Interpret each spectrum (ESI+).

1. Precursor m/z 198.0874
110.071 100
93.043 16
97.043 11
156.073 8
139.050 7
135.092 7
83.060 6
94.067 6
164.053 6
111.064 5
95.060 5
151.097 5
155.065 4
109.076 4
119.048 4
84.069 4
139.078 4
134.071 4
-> Ion C8H12N3O3+, likely [M+H]+ of C8H11N3O3; structure open. Class: Carboxylic acids and derivatives. Confidence 0.96. It comes off at 20 s.
Possible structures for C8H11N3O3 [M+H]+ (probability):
- N-Acetylhistidine, CC(=O)NC(Cc1cnc[nH]1)C(=O)O (30%)
- 2-acetamido-3-(1H-imidazol-2-yl)propanoic acid, CC(=O)NC(Cc1ncc[nH]1)C(=O)O (in silico) (10%)
- none of these (60%)
Peak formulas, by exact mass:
- 83.060 C4H7N2+ (loss of C4H5NO3)
- 95.060 C5H7N2+ (loss of C3H5NO3)
- 109.076 C6H9N2+ (loss of C2H3NO3)
- 110.071 C5H8N3+ (loss of C3H4O3)
- 139.050 C6H7N2O2+ (loss of C2H5NO)

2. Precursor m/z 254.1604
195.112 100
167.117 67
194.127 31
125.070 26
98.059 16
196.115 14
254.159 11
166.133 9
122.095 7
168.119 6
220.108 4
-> Composition C11H20N5O2+; not identified further. Class: Carboxylic acids and derivatives. Confidence 1.00. It comes off at 26 s.
Peak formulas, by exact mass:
- 98.059 C5H8NO+ (loss of C6H12N4O)
- 122.095 C8H12N+ (loss of C3H8N4O2)
- 125.070 C6H9N2O+ (loss of C5H11N3O)
- 166.133 C9H16N3+ (loss of C2H4N2O2)
- 167.117 C9H15N2O+ (loss of C2H5N3O)
- 194.127 C10H16N3O+ (loss of CH4N2O)
- 195.112 C10H15N2O2+ (loss of CH5N3)
- 254.159 C11H20N5O2+ (precursor)

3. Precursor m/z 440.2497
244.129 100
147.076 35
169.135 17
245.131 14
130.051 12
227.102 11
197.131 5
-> Ion C20H34N5O6+, likely [M+H]+ of C20H33N5O6; structure open. Class: Polypeptides. Confidence 0.97. It comes off at 37 s.
Possible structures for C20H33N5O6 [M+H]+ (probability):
- CC(C)C(NC(=O)C1CCCN1)C(=O)N1CCCC1C(=O)NC(CCC(N)=O)C(=O)O (in silico) (24%)
- none of these (76%)
Peak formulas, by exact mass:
- 130.051 C5H8NO3+
- 147.076 C5H11N2O3+
- 197.131 C15H17+
- 227.102 C10H15N2O4+
- 244.129 C10H18N3O4+ (loss of C10H16N2O2)

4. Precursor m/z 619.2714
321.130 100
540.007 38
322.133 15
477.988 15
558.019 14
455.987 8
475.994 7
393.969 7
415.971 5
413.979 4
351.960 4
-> Composition C30H44NaO12+; not identified further. Confidence 0.91. It comes off at 233 s.

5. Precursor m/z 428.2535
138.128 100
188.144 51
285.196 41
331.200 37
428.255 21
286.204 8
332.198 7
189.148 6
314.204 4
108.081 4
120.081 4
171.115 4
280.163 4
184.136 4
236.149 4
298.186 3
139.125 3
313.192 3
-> Composition C24H34N3O4+; not identified further. Class: Carboxylic acids and derivatives. Confidence 0.94. It comes off at 288 s.
Peak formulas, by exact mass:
- 138.128 C9H16N+
- 188.144 C13H18N+
- 285.196 C18H25N2O+ (loss of C6H9NO3)
- 314.204 C15H28N3O4+ (loss of C9H6)
- 331.200 C19H27N2O3+ (loss of C5H7NO)
- 428.255 C24H34N3O4+ (precursor)

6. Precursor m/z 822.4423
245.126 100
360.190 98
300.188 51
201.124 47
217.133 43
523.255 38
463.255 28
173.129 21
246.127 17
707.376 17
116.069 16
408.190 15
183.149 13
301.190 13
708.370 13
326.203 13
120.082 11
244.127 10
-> Ion C42H60N7O10+, likely [M+H]+ of C42H59N7O10; structure open. Class: Carboxylic acids and derivatives. Confidence 0.91. It comes off at 296 s.
Possible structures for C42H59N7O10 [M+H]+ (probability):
- CC(C)CC(NC(=O)C(N)CO)C(=O)NC(C(=O)NC(Cc1ccc(O)cc1)C(=O)N1CCCC1C(=O)NC(Cc1ccccc1)C(=O)N1CCCC1C(=O)O)C(C)C (in silico) (8%)
- CCC(C)C(NC(=O)C(N)CO)C(=O)NC(C(=O)NC(Cc1ccc(O)cc1)C(=O)N1CCCC1C(=O)NC(Cc1ccccc1)C(=O)N1CCCC1C(=O)O)C(C)C (in silico) (3%)
- none of these (89%)
Peak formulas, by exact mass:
- 173.129 C8H17N2O2+
- 183.149 C10H19N2O+
- 201.124 C9H17N2O3+
- 217.133 C13H17N2O+
- 245.126 C14H17N2O2+
- 326.203 C11H28N5O6+

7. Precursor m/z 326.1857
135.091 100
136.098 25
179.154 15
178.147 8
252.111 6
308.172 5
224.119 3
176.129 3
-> Ion C19H24N3O2+, likely [M+H]+ of C19H23N3O2; structure open. Class: Indoles and derivatives. Confidence 0.97. It comes off at 357 s.
Possible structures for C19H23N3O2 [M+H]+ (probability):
- Cc1nc(CC(C)C)c(CC2(O)C(=O)Nc3ccccc32)nc1C (in silico) (15%)
- none of these (85%)
Peak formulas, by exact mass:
- 135.091 C8H11N2+ (loss of C11H13NO2)
- 179.154 C11H19N2+ (loss of C8H5NO2)
- 252.111 C15H14N3O+ (loss of C4H10O)

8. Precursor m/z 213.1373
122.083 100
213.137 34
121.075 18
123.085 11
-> Ion C14H17N2+, likely [M+H]+ of C14H16N2; structure open. Confidence 1.00. It comes off at 362 s.
Possible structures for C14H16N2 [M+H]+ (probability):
- 3,5-dimethyl-2-(2-phenylethyl)pyrazine, Cc1cnc(CCc2ccccc2)c(C)n1 (9%)
- 2,5-dimethyl-3-(2-phenylethyl)pyrazine, Cc1cnc(C)c(CCc2ccccc2)n1 (in silico) (3%)
- none of these (88%)
Peak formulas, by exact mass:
- 121.075 C7H9N2+ (loss of C7H8)
- 213.137 C14H17N2+ (precursor)

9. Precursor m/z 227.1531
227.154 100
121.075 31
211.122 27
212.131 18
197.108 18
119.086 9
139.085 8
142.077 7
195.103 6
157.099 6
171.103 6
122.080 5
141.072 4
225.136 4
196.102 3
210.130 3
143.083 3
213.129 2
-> Ion C15H19N2+, likely [M+H]+ of C15H18N2; structure open. Confidence 0.79. It comes off at 369 s.
Peak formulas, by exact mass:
- 119.086 C9H11+ (loss of C6H8N2)
- 121.075 C7H9N2+ (loss of C8H10)
- 197.108 C13H13N2+ (loss of C2H6)
- 211.122 C14H15N2+ (loss of CH4)
- 227.154 C15H19N2+ (precursor)

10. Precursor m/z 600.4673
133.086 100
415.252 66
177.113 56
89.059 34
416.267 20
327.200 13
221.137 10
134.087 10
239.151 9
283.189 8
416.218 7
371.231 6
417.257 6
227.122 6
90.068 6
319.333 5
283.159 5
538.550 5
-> Composition C30H66NO10+; not identified further. Class: Organooxygen compounds. Confidence 1.00. It comes off at 385 s.
Peak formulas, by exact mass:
- 89.059 C4H9O2+
- 133.086 C6H13O3+
- 221.137 C10H21O5+
- 283.189 C16H27O4+
- 319.333 C23H43+
- 327.200 C14H31O8+
- 415.252 C18H39O10+ (loss of C12H27N)

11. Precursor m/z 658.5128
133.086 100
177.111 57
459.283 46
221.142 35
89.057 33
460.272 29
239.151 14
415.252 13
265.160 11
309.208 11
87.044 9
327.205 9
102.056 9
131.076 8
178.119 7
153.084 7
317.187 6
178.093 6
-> Composition C33H72NO11+; not identified further. Confidence 0.92. It comes off at 390 s.
Peak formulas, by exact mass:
- 87.044 C4H7O2+
- 133.086 C6H13O3+
- 177.111 C8H17O4+
- 415.252 C18H39O10+
- 460.272 C19H42NO11+ (loss of C14H30)

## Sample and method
Source: Staphylococcus aureus
MS platform: impact
Sample: strain: D712; medium: RPMI + 10% LB; time: 5.25 h; method: positive polarity, MS2
Title: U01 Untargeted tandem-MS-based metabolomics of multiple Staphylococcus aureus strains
